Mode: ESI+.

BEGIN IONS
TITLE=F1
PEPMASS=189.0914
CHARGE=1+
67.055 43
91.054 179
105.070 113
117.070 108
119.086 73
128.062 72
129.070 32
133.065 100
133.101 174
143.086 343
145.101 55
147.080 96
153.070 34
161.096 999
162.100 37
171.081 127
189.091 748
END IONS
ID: Composition C12H13O2+; not identified further. Confidence 1.00. Retention 164 s.
Peak assignments: 67.055 C5H7+ (loss of C7H6O2); 91.054 C7H7+ (loss of C5H6O2); 105.070 C8H9+ (loss of C4H4O2); 117.070 C9H9+ (loss of C3H4O2); 119.086 C9H11+ (loss of C3H2O2); 133.065 C9H9O+ (loss of C3H4O); 133.101 C10H13+ (loss of C2O2); 143.086 C11H11+ (loss of CH2O2); 145.101 C11H13+ (loss of CO2); 147.080 C10H11O+ (loss of C2H2O); 161.096 C11H13O+ (loss of CO); 171.081 C12H11O+ (loss of H2O); 189.091 C12H13O2+ precursor

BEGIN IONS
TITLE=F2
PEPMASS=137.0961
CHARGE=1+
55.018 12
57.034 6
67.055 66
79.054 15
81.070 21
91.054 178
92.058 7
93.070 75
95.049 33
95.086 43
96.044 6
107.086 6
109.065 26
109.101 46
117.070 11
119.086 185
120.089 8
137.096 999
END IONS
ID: Composition C9H13O+; not identified further. Confidence 1.00. Retention 164 s.
Peak assignments: 55.018 C3H3O+ (loss of C6H10); 67.055 C5H7+ (loss of C4H6O); 79.054 C6H7+ (loss of C3H6O); 81.070 C6H9+ (loss of C3H4O); 91.054 C7H7+ (loss of C2H6O); 93.070 C7H9+ (loss of C2H4O); 95.049 C6H7O+ (loss of C3H6); 95.086 C7H11+ (loss of C2H2O); 109.065 C7H9O+ (loss of C2H4); 109.101 C8H13+ (loss of CO); 119.086 C9H11+ (loss of H2O); 137.096 C9H13O+ precursor

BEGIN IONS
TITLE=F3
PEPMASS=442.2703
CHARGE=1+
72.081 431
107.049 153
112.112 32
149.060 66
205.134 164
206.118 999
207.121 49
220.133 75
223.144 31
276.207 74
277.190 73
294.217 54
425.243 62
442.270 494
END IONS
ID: Ion C25H36N3O4+, likely [M+H]+ of C25H35N3O4; structure open. Class: Phenols. Confidence 0.97. Retention 168 s.
Peak assignments: 72.081 C4H10N+; 107.049 C7H7O+; 149.060 C9H9O2+; 205.134 C12H17N2O+; 206.118 C12H16NO2+; 220.133 C13H18NO2+; 276.207 C16H26N3O+ (loss of C9H10O3); 277.190 C16H25N2O2+ (loss of C9H11NO2); 294.217 C16H28N3O2+ (loss of C9H8O2); 425.243 C25H33N2O4+ (loss of NH3); 442.270 C25H36N3O4+ precursor
Ranked candidates for C25H35N3O4 [M+H]+: 0.17 NCCCCN(CCCNC(=O)CCc1ccc(O)cc1)C(=O)CCc1ccc(O)cc1 (in silico); 0.03 O=C(CCc1ccc(O)cc1)NCCCCNCCCNC(=O)CCc1ccc(O)cc1 (in silico); 0.80 not listed

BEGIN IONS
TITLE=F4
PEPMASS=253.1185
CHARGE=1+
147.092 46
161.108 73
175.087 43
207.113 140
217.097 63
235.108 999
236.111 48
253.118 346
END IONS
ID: Ion C12H17N2O4+, likely [M+H]+ of C12H16N2O4; structure open. Confidence 0.97. Retention 168 s.
Peak assignments: 147.092 C9H11N2+ (loss of C3H6O4); 161.108 C10H13N2+ (loss of C2H4O4); 175.087 C10H11N2O+ (loss of C2H6O3); 207.113 C11H15N2O2+ (loss of CH2O2); 217.097 C12H13N2O2+ (loss of 2 H2O); 235.108 C12H15N2O3+ (loss of H2O); 253.118 C12H17N2O4+ precursor
Ranked candidates for C12H16N2O4 [M+H]+: 0.32 3-ethyl-2,5-pyrazinedipropanoic acid, CCc1nc(CCC(=O)O)cnc1CCC(=O)O; 0.13 Cc1nc(CCC(=O)O)c(C)nc1CCC(=O)O; 0.05 OCC1Cc2nc3c(nc2CO1)C(CO)OCC3; 0.50 not listed

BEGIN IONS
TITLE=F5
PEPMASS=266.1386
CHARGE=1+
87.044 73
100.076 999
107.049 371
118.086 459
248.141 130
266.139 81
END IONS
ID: Composition C14H20NO4+; not identified further. Confidence 1.00. Retention 170 s.
Peak assignments: 87.044 C4H7O2+ (loss of C10H13NO2); 100.076 C5H10NO+ (loss of C9H10O3); 107.049 C7H7O+ (loss of C7H13NO3); 118.086 C5H12NO2+ (loss of C9H8O2); 266.139 C14H20NO4+ precursor

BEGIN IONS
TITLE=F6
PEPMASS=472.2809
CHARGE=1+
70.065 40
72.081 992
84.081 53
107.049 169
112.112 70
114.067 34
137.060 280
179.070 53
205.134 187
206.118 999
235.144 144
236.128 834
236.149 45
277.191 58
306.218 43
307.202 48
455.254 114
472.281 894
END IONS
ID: Ion C26H38N3O5+, likely [M+H]+ of C26H37N3O5; structure open. Class: Phenols. Confidence 0.93. Retention 171 s.
Peak assignments: 72.081 C4H10N+; 84.081 C5H10N+; 107.049 C7H7O+; 112.112 C7H14N+; 137.060 C8H9O2+; 179.070 C10H11O3+; 205.134 C12H17N2O+; 206.118 C12H16NO2+; 235.144 C13H19N2O2+; 236.128 C13H18NO3+; 277.191 C16H25N2O2+ (loss of C10H13NO3); 306.218 C17H28N3O2+ (loss of C9H10O3); 307.202 C17H27N2O3+ (loss of C9H11NO2); 455.254 C26H35N2O5+ (loss of NH3); 472.281 C26H38N3O5+ precursor
Ranked candidates for C26H37N3O5 [M+H]+: 0.12 COc1cc(CCC(=O)NCCCN(CCCCN)C(=O)CCc2ccc(O)cc2)ccc1O (in silico); 0.05 COc1cc(CCC(=O)N(CCCCN)CCCNC(=O)CCc2ccc(O)cc2)ccc1O (in silico); 0.83 not listed

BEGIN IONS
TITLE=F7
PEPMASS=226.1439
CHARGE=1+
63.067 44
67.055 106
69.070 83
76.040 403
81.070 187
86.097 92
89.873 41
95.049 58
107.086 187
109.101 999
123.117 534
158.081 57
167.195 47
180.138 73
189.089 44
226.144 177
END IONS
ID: Composition C12H20NO3+; not identified further. Class: Carboxylic acids and derivatives. Confidence 1.00. Retention 173 s.
Peak assignments: 67.055 C5H7+ (loss of C7H13NO3); 69.070 C5H9+ (loss of C7H11NO3); 76.040 C2H6NO2+ (loss of C10H14O); 81.070 C6H9+ (loss of C6H11NO3); 86.097 C5H12N+ (loss of C7H8O3); 95.049 C6H7O+ (loss of C6H13NO2); 107.086 C8H11+ (loss of C4H9NO3); 109.101 C8H13+ (loss of C4H7NO3); 123.117 C9H15+ (loss of C3H5NO3); 158.081 C7H12NO3+ (loss of C5H8); 180.138 C11H18NO+ (loss of CH2O2); 226.144 C12H20NO3+ precursor

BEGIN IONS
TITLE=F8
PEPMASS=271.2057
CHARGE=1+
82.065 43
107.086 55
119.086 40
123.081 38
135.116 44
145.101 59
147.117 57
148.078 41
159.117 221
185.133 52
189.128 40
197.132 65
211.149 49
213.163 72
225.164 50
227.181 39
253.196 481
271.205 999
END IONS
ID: Composition C19H27O+; not identified further. Class: Steroids and steroid derivatives. Confidence 1.00. Retention 174 s.
Peak assignments: 107.086 C8H11+ (loss of C11H16O); 119.086 C9H11+ (loss of C10H16O); 123.081 C8H11O+ (loss of C11H16); 135.116 C10H15+ (loss of C9H12O); 145.101 C11H13+ (loss of C8H14O); 147.117 C11H15+ (loss of C8H12O); 159.117 C12H15+ (loss of C7H12O); 185.133 C14H17+ (loss of C5H10O); 189.128 C13H17O+ (loss of C6H10); 197.132 C15H17+ (loss of C4H10O); 211.149 C16H19+ (loss of C3H8O); 213.163 C16H21+ (loss of C3H6O); 225.164 C17H21+ (loss of C2H6O); 253.196 C19H25+ (loss of H2O); 271.205 C19H27O+ precursor

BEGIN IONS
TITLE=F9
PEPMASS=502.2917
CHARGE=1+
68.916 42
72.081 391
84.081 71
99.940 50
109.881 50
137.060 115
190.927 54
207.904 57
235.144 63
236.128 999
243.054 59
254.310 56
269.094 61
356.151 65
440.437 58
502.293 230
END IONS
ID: Ion C27H40N3O6+, likely [M+H]+ of C27H39N3O6; structure open. Class: Phenols. Confidence 0.92. Retention 175 s.
Peak assignments: 72.081 C4H10N+; 84.081 C5H10N+; 137.060 C8H9O2+; 235.144 C13H19N2O2+; 236.128 C13H18NO3+; 502.293 C27H40N3O6+ precursor
Ranked candidates for C27H39N3O6 [M+H]+: 0.16 COc1cc(CCC(=O)NCCCCNCCCNC(=O)CCc2ccc(O)c(OC)c2)ccc1O (in silico); 0.03 COc1ccc(CCC(=O)NCCCCNCCCNC(=O)CCc2ccc(OC)c(O)c2)cc1O (in silico); 0.81 not listed

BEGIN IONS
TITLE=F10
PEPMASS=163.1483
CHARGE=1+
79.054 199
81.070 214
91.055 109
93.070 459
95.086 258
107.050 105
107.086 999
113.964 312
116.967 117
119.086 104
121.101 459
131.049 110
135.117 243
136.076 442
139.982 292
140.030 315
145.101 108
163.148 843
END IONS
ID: Composition C12H19+; not identified further. Confidence 1.00. Retention 176 s.
Peak assignments: 79.054 C6H7+ (loss of C6H12); 81.070 C6H9+ (loss of C6H10); 91.055 C7H7+ (loss of C5H12); 93.070 C7H9+ (loss of C5H10); 95.086 C7H11+ (loss of C5H8); 107.086 C8H11+ (loss of C4H8); 119.086 C9H11+ (loss of C3H8); 121.101 C9H13+ (loss of C3H6); 135.117 C10H15+ (loss of C2H4); 163.148 C12H19+ precursor

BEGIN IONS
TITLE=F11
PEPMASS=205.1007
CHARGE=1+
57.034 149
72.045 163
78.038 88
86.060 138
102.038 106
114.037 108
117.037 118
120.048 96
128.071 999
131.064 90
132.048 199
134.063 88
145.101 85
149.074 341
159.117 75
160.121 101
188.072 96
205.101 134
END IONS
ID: Ion C8H17N2O2S+, likely [M+H]+ of C8H16N2O2S; structure open. Class: Carboxylic acids and derivatives. Confidence 0.75. Retention 176 s.
Peak assignments: 57.034 C3H5O+ (loss of C5H12N2OS); 72.045 C3H6NO+ (loss of C5H11NOS); 78.038 C2H8NS+ (loss of C6H9NO2); 86.060 C4H8NO+ (loss of C4H9NOS); 102.038 C4H8NS+ (loss of C4H9NO2); 114.037 C5H8NS+ (loss of C3H9NO2); 117.037 C5H9OS+ (loss of C3H8N2O); 120.048 C4H10NOS+ (loss of C4H7NO); 128.071 C6H10NO2+ (loss of C2H7NS); 131.064 C5H11N2S+ (loss of C3H6O2); 132.048 C5H10NOS+ (loss of C3H7NO); 134.063 C5H12NOS+ (loss of C3H5NO); 149.074 C5H13N2OS+ (loss of C3H4O); 205.101 C8H17N2O2S+ precursor
Ranked candidates for C8H16N2O2S [M+H]+: 0.15 CCC(=O)NCCC(=O)NCCS (in silico); 0.85 not listed

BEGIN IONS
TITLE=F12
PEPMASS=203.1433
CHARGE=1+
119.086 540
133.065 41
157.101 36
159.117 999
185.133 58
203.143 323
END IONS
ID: Composition C14H19O+; not identified further. May be an in-source fragment. Confidence 0.99. Retention 177 s.
Peak assignments: 119.086 C9H11+ (loss of C5H8O); 133.065 C9H9O+ (loss of C5H10); 159.117 C12H15+ (loss of C2H4O); 185.133 C14H17+ (loss of H2O); 203.143 C14H19O+ precursor

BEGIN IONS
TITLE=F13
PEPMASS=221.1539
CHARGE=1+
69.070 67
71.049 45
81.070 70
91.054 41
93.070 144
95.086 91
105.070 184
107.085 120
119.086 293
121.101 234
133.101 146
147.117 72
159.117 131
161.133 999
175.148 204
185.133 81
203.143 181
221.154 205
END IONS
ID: Ion C14H21O2+, likely [M+H]+ of C14H20O2; structure open. Confidence 0.85. Retention 177 s.
Peak assignments: 69.070 C5H9+ (loss of C9H12O2); 71.049 C4H7O+ (loss of C10H14O); 81.070 C6H9+ (loss of C8H12O2); 91.054 C7H7+ (loss of C7H14O2); 93.070 C7H9+ (loss of C7H12O2); 95.086 C7H11+ (loss of C7H10O2); 105.070 C8H9+ (loss of C6H12O2); 107.085 C8H11+ (loss of C6H10O2); 119.086 C9H11+ (loss of C5H10O2); 121.101 C9H13+ (loss of C5H8O2); 133.101 C10H13+ (loss of C4H8O2); 147.117 C11H15+ (loss of C3H6O2); 159.117 C12H15+ (loss of C2H6O2); 161.133 C12H17+ (loss of C2H4O2); 175.148 C13H19+ (loss of CH2O2); 185.133 C14H17+ (loss of 2 H2O); 203.143 C14H19O+ (loss of H2O); 221.154 C14H21O2+ precursor

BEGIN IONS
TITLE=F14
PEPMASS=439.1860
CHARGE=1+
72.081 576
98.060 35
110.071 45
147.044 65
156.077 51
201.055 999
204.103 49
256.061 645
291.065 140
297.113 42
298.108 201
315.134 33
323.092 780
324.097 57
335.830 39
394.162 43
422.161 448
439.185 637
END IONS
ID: Tentative composition C24H27N2O6+. Confidence 0.88. Retention 178 s.
Peak assignments: 72.081 C4H10N+; 147.044 C9H7O2+; 201.055 C12H9O3+; 204.103 C12H14NO2+; 256.061 C14H10NO4+ (loss of C10H17NO2); 291.065 C18H11O4+ (loss of C6H16N2O2); 297.113 C18H17O4+ (loss of C6H10N2O2); 298.108 C17H16NO4+ (loss of C7H11NO2); 323.092 C19H15O5+ (loss of C5H12N2O); 422.161 C24H24NO6+ (loss of NH3); 439.185 C24H27N2O6+ precursor

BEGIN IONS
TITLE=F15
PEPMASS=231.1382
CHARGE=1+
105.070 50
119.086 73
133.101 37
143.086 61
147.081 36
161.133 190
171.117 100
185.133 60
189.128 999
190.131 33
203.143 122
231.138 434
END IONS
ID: Composition C15H19O2+; not identified further. Confidence 1.00. Retention 178 s.
Peak assignments: 105.070 C8H9+ (loss of C7H10O2); 119.086 C9H11+ (loss of C6H8O2); 143.086 C11H11+ (loss of C4H8O2); 161.133 C12H17+ (loss of C3H2O2); 171.117 C13H15+ (loss of C2H4O2); 185.133 C14H17+ (loss of CH2O2); 189.128 C13H17O+ (loss of C2H2O); 203.143 C14H19O+ (loss of CO); 231.138 C15H19O2+ precursor

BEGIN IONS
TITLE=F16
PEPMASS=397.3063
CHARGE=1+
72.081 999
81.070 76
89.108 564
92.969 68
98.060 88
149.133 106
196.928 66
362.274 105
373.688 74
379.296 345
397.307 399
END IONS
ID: Ion C22H41N2O4+, likely [M+H]+ of C22H40N2O4; structure open. Confidence 0.82. Retention 180 s.
Peak assignments: 72.081 C4H10N+; 81.070 C6H9+; 89.108 C4H13N2+; 98.060 C5H8NO+; 149.133 C11H17+; 379.296 C22H39N2O3+ (loss of H2O); 397.307 C22H41N2O4+ precursor

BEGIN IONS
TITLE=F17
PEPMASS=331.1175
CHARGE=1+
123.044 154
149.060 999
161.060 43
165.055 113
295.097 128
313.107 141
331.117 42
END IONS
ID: Ion C18H19O6+, likely [M+H]+ of C18H18O6; structure open. Class: Furanoid lignans. Confidence 0.99. Retention 181 s.
Peak assignments: 123.044 C7H7O2+; 149.060 C9H9O2+ (loss of C9H10O4); 161.060 C10H9O2+ (loss of C8H10O4); 165.055 C9H9O3+ (loss of C9H10O3); 295.097 C18H15O4+ (loss of 2 H2O); 313.107 C18H17O5+ (loss of H2O); 331.117 C18H19O6+ precursor
Ranked candidates for C18H18O6 [M+H]+: 0.13 3,4-bis[(3,4-dihydroxyphenyl)methyl]oxolan-2-one, O=C1OCC(Cc2ccc(O)c(O)c2)C1Cc1ccc(O)c(O)c1; 0.06 O=C1OCC(Cc2cc(O)cc(O)c2)C1Cc1cc(O)cc(O)c1 (in silico); 0.81 not listed

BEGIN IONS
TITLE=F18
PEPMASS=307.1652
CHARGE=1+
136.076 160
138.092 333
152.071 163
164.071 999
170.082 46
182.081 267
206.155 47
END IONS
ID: Composition C16H23N2O4+; not identified further. Confidence 0.99. Retention 181 s.
Peak assignments: 136.076 C8H10NO+ (loss of C8H13NO3); 138.092 C8H12NO+ (loss of C8H11NO3); 152.071 C8H10NO2+ (loss of C8H13NO2); 164.071 C9H10NO2+ (loss of C7H13NO2); 170.082 C8H12NO3+ (loss of C8H11NO); 182.081 C9H12NO3+ (loss of C7H11NO); 206.155 C13H20NO+ (loss of C3H3NO3)

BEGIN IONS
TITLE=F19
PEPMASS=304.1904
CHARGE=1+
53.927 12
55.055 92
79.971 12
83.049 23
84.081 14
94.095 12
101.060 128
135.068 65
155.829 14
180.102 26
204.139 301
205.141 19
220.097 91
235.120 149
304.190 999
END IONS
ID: Composition C18H26NO3+; not identified further. Confidence 0.93. Retention 182 s.
Peak assignments: 55.055 C4H7+; 83.049 C5H7O+; 84.081 C5H10N+; 101.060 C5H9O2+; 135.068 C8H9NO+•; 180.102 C10H14NO2+ (loss of C8H12O); 204.139 C13H18NO+ (loss of C5H8O2); 220.097 C12H14NO3+ (loss of C6H12); 235.120 C13H17NO3+•; 304.190 C18H26NO3+ precursor

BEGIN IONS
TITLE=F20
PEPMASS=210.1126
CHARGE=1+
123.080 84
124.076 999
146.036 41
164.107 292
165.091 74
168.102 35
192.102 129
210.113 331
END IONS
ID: Ion C11H16NO3+, likely [M+H]+ of C11H15NO3; structure open. Confidence 0.77. Retention 182 s.
Peak assignments: 123.080 C8H11O+ (loss of C3H5NO2); 124.076 C7H10NO+ (loss of C4H6O2); 164.107 C10H14NO+ (loss of CH2O2); 165.091 C10H13O2+ (loss of CH3NO); 192.102 C11H14NO2+ (loss of H2O); 210.113 C11H16NO3+ precursor

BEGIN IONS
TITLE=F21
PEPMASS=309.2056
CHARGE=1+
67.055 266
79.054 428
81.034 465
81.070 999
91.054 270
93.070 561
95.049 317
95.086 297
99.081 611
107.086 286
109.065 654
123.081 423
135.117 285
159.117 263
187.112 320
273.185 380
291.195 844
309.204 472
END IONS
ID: Composition C18H29O4+; not identified further. Confidence 1.00. Retention 183 s.
Peak assignments: 67.055 C5H7+; 79.054 C6H7+; 81.034 C5H5O+; 81.070 C6H9+; 91.054 C7H7+; 93.070 C7H9+; 95.049 C6H7O+; 95.086 C7H11+; 99.081 C6H11O+; 107.086 C8H11+; 109.065 C7H9O+; 123.081 C8H11O+ (loss of C10H18O3); 135.117 C10H15+ (loss of C8H14O4); 159.117 C12H15+ (loss of C6H14O4); 273.185 C18H25O2+ (loss of 2 H2O); 291.195 C18H27O3+ (loss of H2O); 309.204 C18H29O4+ precursor

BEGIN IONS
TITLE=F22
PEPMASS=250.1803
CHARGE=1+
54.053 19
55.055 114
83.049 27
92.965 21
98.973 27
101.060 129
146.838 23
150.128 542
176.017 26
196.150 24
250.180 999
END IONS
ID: Composition C15H24NO2+; not identified further. Confidence 1.00. Retention 185 s.
Peak assignments: 55.055 C4H7+ (loss of C11H17NO2); 83.049 C5H7O+ (loss of C10H17NO); 101.060 C5H9O2+ (loss of C10H15N); 150.128 C10H16N+ (loss of C5H8O2); 250.180 C15H24NO2+ precursor

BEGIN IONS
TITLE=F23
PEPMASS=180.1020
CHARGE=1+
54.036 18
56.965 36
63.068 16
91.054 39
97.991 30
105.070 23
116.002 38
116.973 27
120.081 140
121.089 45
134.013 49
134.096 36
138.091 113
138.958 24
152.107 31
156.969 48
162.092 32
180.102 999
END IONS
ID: Composition C10H14NO2+; not identified further. Confidence 0.99. Retention 185 s.
Peak assignments: 91.054 C7H7+ (loss of C3H7NO2); 105.070 C8H9+ (loss of C2H5NO2); 120.081 C8H10N+ (loss of C2H4O2); 121.089 C8H11N+•; 134.096 C9H12N+ (loss of CH2O2); 138.091 C8H12NO+ (loss of C2H2O); 152.107 C9H14NO+ (loss of CO); 162.092 C10H12NO+ (loss of H2O); 180.102 C10H14NO2+ precursor

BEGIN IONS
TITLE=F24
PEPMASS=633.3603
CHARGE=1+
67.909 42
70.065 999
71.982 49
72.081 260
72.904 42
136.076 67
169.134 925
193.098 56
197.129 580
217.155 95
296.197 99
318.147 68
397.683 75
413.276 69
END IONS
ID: Ion C31H49N6O8+, likely [M+H]+ of C31H48N6O8; structure open. Class: Polypeptides. Confidence 0.93. Retention 185 s.
Peak assignments: 70.065 C4H8N+; 72.081 C4H10N+; 136.076 C8H10NO+; 169.134 C9H17N2O+; 193.098 C10H13N2O2+; 197.129 C10H17N2O2+; 217.155 C10H21N2O3+; 296.197 C15H26N3O3+; 413.276 C20H37N4O5+
Ranked candidates for C31H48N6O8 [M+H]+: 0.22 CC(C)C(NC(=O)C(NC(=O)C(NC(=O)C1CCCN1C(=O)C(Cc1ccc(O)cc1)NC(=O)CN)C(C)C)C(C)C)C(=O)O (in silico); 0.78 not listed

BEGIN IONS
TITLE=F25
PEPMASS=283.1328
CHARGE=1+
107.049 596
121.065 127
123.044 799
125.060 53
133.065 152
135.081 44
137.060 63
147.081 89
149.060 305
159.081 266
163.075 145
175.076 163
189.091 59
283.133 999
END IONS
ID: Composition C18H19O3+; not identified further. Confidence 0.99. Retention 186 s.
Peak assignments: 107.049 C7H7O+ (loss of C11H12O2); 121.065 C8H9O+ (loss of C10H10O2); 123.044 C7H7O2+ (loss of C11H12O); 125.060 C7H9O2+ (loss of C11H10O); 133.065 C9H9O+ (loss of C9H10O2); 135.081 C9H11O+ (loss of C9H8O2); 137.060 C8H9O2+ (loss of C10H10O); 147.081 C10H11O+ (loss of C8H8O2); 149.060 C9H9O2+ (loss of C9H10O); 159.081 C11H11O+ (loss of C7H8O2); 163.075 C10H11O2+ (loss of C8H8O); 175.076 C11H11O2+ (loss of C7H8O); 189.091 C12H13O2+ (loss of C6H6O); 283.133 C18H19O3+ precursor

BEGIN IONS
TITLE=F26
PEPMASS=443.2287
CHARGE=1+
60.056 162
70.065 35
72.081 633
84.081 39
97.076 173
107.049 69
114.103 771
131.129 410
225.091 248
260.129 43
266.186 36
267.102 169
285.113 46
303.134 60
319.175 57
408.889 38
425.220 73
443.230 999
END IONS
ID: Ion C23H31N4O5+, likely [M+H]+ of C23H30N4O5; structure open. Confidence 0.98. Retention 186 s.
Peak assignments: 70.065 C4H8N+; 72.081 C4H10N+; 84.081 C5H10N+; 97.076 C5H9N2+; 107.049 C7H7O+; 114.103 C5H12N3+; 131.129 C5H15N4+; 225.091 C15H13O2+; 260.129 C15H18NO3+ (loss of C8H13N3O2); 266.186 C14H24N3O2+ (loss of C9H7NO3); 267.102 C17H15O3+ (loss of C6H16N4O2); 285.113 C17H17O4+ (loss of C6H14N4O); 303.134 C16H19N2O4+ (loss of C7H12N2O); 425.220 C23H29N4O4+ (loss of H2O); 443.230 C23H31N4O5+ precursor

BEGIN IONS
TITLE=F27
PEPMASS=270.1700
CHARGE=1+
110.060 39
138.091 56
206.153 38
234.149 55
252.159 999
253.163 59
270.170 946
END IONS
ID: Ion C14H24NO4+, likely [M+H]+ of C14H23NO4; structure open. Confidence 0.88. Retention 187 s.
Peak assignments: 138.091 C8H12NO+ (loss of C6H12O3); 234.149 C14H20NO2+ (loss of 2 H2O); 252.159 C14H22NO3+ (loss of H2O); 270.170 C14H24NO4+ precursor
Ranked candidates for C14H23NO4 [M+H]+: 0.28 O=C(O)CCCCCCCC(=O)C=CC=NCCO; 0.05 CCCCCCCC(=O)C1=C(O)C(CCO)NC1=O; 0.67 not listed

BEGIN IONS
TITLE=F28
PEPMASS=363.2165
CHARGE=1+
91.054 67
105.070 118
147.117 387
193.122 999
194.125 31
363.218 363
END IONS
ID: Ion C21H31O5+, likely [M+H]+ of C21H30O5; structure open. Confidence 0.72. Retention 187 s.
Peak assignments: 91.054 C7H7+; 105.070 C8H9+; 147.117 C11H15+; 193.122 C12H17O2+ (loss of C9H14O3); 363.218 C21H31O5+ precursor

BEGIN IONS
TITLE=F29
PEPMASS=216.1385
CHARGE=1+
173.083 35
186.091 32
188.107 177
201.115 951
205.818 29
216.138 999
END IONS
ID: Composition C14H18NO+; not identified further. Confidence 0.93. Retention 188 s.
Peak assignments: 188.107 C12H14NO+ (loss of C2H4); 201.115 C13H15NO+•; 216.138 C14H18NO+ precursor

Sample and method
Sample origin: Mus musculus
Mass spectrometer: Q Exactive
Preparation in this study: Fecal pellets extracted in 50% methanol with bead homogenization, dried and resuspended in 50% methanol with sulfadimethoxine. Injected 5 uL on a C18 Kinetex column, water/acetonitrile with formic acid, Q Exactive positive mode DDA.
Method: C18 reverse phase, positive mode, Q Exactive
Material: feces
Latitude and longitude as deposited: 40.10 N, 107.25 W
Setting: chronic disruption of rhythms
Treatment: vehicle (borate-buffered saline)
Strain: C57BL/6N
Social defeat: SD
Time: day -1
Data set: ONR Primary - Stool
Keywords: GNPS, stool, sleep, metabolomics
